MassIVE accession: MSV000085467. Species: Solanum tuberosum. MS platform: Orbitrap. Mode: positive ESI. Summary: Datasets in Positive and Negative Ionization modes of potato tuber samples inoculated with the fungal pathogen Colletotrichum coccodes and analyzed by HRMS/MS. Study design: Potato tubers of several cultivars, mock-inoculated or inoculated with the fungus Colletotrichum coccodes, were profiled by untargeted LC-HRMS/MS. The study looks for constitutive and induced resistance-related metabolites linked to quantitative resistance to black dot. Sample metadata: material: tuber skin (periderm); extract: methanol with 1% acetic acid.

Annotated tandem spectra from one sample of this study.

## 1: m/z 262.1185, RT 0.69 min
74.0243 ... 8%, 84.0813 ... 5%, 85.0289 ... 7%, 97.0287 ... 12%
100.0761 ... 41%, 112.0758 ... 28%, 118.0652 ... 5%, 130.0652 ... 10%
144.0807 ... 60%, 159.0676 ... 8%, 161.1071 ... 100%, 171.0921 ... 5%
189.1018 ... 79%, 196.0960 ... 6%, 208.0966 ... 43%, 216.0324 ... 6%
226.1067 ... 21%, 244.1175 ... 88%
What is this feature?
C13H16N3O3+; most likely C13H15N3O3 as [M+H]+. No structure assigned.
Structure candidates for C13H15N3O3 [M+H]+, most likely first: 2-amino-3-[2-(1H-indol-3-yl)ethylamino]-3-oxopropanoic acid, NC(C(=O)O)C(=O)NCCc1c[nH]c2ccccc12 (32%); Glycyl-tryptophan, NCC(=O)NC(Cc1c[nH]c2ccccc12)C(=O)O (9%); none of these (59%)
Peaks: 74.0243 C2H4NO2+; 84.0813 C5H10N+; 85.0289 C4H5O2+; 97.0287 C5H5O2+; 100.0761 C5H10NO+; 112.0758 C6H10NO+; 118.0652 C8H8N+; 130.0652 C9H8N+; 144.0807 C10H10N+; 161.1071 C10H13N2+; 171.0921 C11H11N2+; 189.1018 C11H13N2O+; 208.0966 C11H14NO3+

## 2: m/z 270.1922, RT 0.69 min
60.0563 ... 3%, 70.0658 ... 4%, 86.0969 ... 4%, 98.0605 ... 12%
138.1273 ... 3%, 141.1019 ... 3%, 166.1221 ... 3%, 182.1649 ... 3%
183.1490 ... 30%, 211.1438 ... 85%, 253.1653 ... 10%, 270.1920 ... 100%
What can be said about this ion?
C12H24N5O2+; most likely C12H23N5O2 as [M+H]+. No structure assigned.
Structure candidates for C12H23N5O2 [M+H]+, most likely first: cyclo(L-Leu-Arg), CC(C)CC1NC(=O)C(CCCNC(=N)N)NC1=O (44%); CCC(C)C1NC(=O)C(CCCNC(=N)N)NC1=O (in silico) (7%); none of these (49%)
Peaks: 70.0658 C4H8N+; 86.0969 C5H12N+; 98.0605 C5H8NO+; 141.1019 C7H13N2O+; 183.1490 C10H19N2O+; 211.1438 C11H19N2O2+; 253.1653 C12H21N4O2+; 270.1920 C12H24N5O2+ (precursor)

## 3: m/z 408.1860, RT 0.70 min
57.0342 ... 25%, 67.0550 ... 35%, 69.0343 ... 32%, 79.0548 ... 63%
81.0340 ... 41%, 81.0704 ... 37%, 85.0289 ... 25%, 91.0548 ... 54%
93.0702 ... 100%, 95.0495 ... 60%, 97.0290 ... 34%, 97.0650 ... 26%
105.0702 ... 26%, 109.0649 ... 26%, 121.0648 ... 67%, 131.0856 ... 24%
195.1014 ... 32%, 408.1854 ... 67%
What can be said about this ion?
C17H30NO10+; most likely C17H26O10 as [M+NH4]+. No structure assigned.
Peaks: 57.0342 C3H5O+; 67.0550 C5H7+; 69.0343 C4H5O+; 79.0548 C6H7+; 81.0340 C5H5O+; 81.0704 C6H9+; 85.0289 C4H5O2+; 91.0548 C7H7+; 93.0702 C7H9+; 95.0495 C6H7O+; 97.0290 C5H5O2+; 97.0650 C6H9O+; 105.0702 C8H9+; 109.0649 C7H9O+; 121.0648 C8H9O+; 131.0856 C10H11+; 195.1014 C11H15O3+; 408.1854 C17H30NO10+ (precursor)

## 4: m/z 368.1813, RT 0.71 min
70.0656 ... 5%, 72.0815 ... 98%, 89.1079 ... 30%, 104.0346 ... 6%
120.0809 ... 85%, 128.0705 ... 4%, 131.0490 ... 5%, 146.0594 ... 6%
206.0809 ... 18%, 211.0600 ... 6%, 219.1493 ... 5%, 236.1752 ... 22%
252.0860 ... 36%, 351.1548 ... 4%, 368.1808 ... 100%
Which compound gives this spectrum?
C17H26N3O6+; most likely C17H25N3O6 as [M+H]+. No structure assigned. Class: Carboxylic acids and derivatives.
Structure candidates for C17H25N3O6 [M+H]+, most likely first: NCCCCNC(=O)C(Cc1ccccc1)NC(=O)C(O)C(O)C(=O)O (in silico) (15%); none of these (85%)
Peaks: 70.0656 C4H8N+; 72.0815 C4H10N+; 89.1079 C4H13N2+; 104.0346 C3H6NO3+; 120.0809 C8H10N+; 128.0705 C6H10NO2+; 131.0490 C9H7O+; 206.0809 C11H12NO3+; 211.0600 C10H11O5+; 219.1493 C13H19N2O+; 236.1752 C13H22N3O+; 252.0860 C12H14NO5+; 368.1808 C17H26N3O6+ (precursor)

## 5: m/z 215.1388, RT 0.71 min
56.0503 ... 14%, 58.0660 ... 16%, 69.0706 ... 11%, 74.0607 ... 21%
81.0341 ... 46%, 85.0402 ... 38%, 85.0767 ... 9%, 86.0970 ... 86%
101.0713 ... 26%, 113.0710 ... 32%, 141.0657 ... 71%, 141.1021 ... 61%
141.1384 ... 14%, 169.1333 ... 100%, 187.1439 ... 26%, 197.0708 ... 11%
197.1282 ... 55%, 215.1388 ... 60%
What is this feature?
C10H19N2O3+; most likely C10H18N2O3 as [M+H]+. No structure assigned.
Structure candidates for C10H18N2O3 [M+H]+, most likely first: CC(C)CC1NC(=O)C(C(C)O)NC1=O (23%); 3-butan-2-yl-6-(1-hydroxyethyl)piperazine-2,5-dione, CCC(C)C1NC(=O)C(C(C)O)NC1=O (in silico) (10%); CC(C)CC1NC(C(C)C(=O)O)NC1=O (3%); none of these (64%)
Peaks: 56.0503 C3H6N+; 58.0660 C3H8N+; 69.0706 C5H9+; 74.0607 C3H8NO+; 81.0341 C5H5O+; 85.0402 C3H5N2O+; 85.0767 C4H9N2+; 86.0970 C5H12N+; 101.0713 C4H9N2O+; 113.0710 C5H9N2O+; 141.0657 C6H9N2O2+; 141.1021 C7H13N2O+; 141.1384 C8H17N2+; 169.1333 C9H17N2O+; 187.1439 C9H19N2O2+; 197.1282 C10H17N2O2+; 215.1388 C10H19N2O3+ (precursor)

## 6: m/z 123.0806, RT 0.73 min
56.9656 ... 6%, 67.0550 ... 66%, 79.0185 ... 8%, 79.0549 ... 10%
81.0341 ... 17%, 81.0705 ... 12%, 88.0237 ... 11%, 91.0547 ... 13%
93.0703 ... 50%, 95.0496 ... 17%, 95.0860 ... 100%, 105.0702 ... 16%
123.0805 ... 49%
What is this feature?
The ion is C8H11O+.
Peaks: 67.0550 C5H7+; 79.0185 C5H3O+; 79.0549 C6H7+; 81.0341 C5H5O+; 81.0705 C6H9+; 91.0547 C7H7+; 93.0703 C7H9+; 95.0496 C6H7O+; 95.0860 C7H11+; 105.0702 C8H9+; 123.0805 C8H11O+ (precursor)

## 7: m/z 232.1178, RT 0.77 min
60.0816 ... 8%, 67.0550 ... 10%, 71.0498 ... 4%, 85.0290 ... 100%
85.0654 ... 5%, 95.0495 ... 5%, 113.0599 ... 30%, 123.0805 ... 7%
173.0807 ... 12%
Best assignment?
The ion is C10H18NO5+.
Peaks: 60.0816 C3H10N+; 67.0550 C5H7+; 85.0290 C4H5O2+; 85.0654 C5H9O+; 95.0495 C6H7O+; 113.0599 C6H9O2+; 123.0805 C8H11O+; 173.0807 C8H13O4+

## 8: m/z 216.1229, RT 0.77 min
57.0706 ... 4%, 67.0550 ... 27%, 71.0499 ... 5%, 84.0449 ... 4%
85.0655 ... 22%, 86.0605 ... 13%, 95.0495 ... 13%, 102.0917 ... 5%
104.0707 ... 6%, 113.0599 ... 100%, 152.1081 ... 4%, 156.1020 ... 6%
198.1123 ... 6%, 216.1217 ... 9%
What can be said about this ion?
C10H18NO4+; most likely C10H17NO4 as [M+H]+. No structure assigned.
Structure candidates for C10H17NO4 [M+H]+, most likely first: Fuscoatramide, CC(=CC(=O)NCCCC(=O)O)CCO (27%); none of these (73%)
Peaks: 57.0706 C4H9+; 67.0550 C5H7+; 71.0499 C4H7O+; 84.0449 C4H6NO+; 85.0655 C5H9O+; 86.0605 C4H8NO+; 95.0495 C6H7O+; 102.0917 C5H12NO+; 104.0707 C4H10NO2+; 113.0599 C6H9O2+; 156.1020 C8H14NO2+; 198.1123 C10H16NO3+; 216.1217 C10H18NO4+ (precursor)

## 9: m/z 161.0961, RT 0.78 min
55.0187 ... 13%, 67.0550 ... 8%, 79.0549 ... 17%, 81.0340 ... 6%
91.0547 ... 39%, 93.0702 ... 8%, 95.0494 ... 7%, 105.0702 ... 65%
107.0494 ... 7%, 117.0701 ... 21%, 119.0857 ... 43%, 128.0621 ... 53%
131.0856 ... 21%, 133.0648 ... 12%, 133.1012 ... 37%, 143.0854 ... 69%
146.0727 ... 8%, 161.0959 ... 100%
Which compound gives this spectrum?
The ion is C11H13O+.
Peaks: 55.0187 C3H3O+; 67.0550 C5H7+; 79.0549 C6H7+; 81.0340 C5H5O+; 91.0547 C7H7+; 93.0702 C7H9+; 95.0494 C6H7O+; 105.0702 C8H9+; 107.0494 C7H7O+; 117.0701 C9H9+; 119.0857 C9H11+; 128.0621 C10H8+•; 131.0856 C10H11+; 133.0648 C9H9O+; 133.1012 C10H13+; 143.0854 C11H11+; 146.0727 C10H10O+•; 161.0959 C11H13O+ (precursor)

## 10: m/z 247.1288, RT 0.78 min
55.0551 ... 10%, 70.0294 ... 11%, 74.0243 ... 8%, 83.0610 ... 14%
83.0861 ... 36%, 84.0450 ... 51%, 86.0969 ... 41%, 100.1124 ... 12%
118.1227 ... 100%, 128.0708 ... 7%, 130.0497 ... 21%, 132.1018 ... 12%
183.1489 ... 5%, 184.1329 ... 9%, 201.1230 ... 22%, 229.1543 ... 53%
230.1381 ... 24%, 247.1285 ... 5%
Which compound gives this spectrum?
C10H19N2O5+; most likely C10H18N2O5 as [M+H]+. No structure assigned.
Peaks: 55.0551 C4H7+; 70.0294 C3H4NO+; 74.0243 C2H4NO2+; 83.0610 C4H7N2+; 83.0861 C6H11+; 84.0450 C4H6NO+; 86.0969 C5H12N+; 100.1124 C6H14N+; 118.1227 C6H16NO+; 128.0708 C6H10NO2+; 130.0497 C5H8NO3+; 132.1018 C6H14NO2+; 201.1230 C9H17N2O3+; 247.1285 C10H19N2O5+ (precursor)

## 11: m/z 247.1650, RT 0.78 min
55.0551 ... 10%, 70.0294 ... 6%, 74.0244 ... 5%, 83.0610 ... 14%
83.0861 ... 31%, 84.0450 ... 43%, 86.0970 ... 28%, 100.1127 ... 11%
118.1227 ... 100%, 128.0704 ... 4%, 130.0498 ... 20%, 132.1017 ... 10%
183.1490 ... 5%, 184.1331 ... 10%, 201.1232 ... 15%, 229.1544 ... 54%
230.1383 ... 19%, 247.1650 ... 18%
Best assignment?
C11H23N2O4+; most likely C11H22N2O4 as [M+H]+. No structure assigned. Class: Carboxylic acids and derivatives.
Peaks: 55.0551 C4H7+; 70.0294 C3H4NO+; 74.0244 C2H4NO2+; 83.0610 C4H7N2+; 83.0861 C6H11+; 84.0450 C4H6NO+; 86.0970 C5H12N+; 100.1127 C6H14N+; 118.1227 C6H16NO+; 128.0704 C6H10NO2+; 130.0498 C5H8NO3+; 132.1017 C6H14NO2+; 183.1490 C10H19N2O+; 184.1331 C10H18NO2+; 201.1232 C9H17N2O3+; 229.1544 C11H21N2O3+; 230.1383 C11H20NO4+; 247.1650 C11H23N2O4+ (precursor)

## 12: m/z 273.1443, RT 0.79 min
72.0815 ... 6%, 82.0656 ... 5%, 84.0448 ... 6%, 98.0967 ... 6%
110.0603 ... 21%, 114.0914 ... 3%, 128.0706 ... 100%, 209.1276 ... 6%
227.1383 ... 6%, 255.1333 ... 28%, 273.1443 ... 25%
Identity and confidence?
C12H21N2O5+; most likely C12H20N2O5 as [M+H]+. No structure assigned. Class: Carboxylic acids and derivatives.
Peaks: 72.0815 C4H10N+; 82.0656 C5H8N+; 84.0448 C4H6NO+; 98.0967 C6H12N+; 110.0603 C6H8NO+; 128.0706 C6H10NO2+; 227.1383 C11H19N2O3+; 255.1333 C12H19N2O4+; 273.1443 C12H21N2O5+ (precursor)
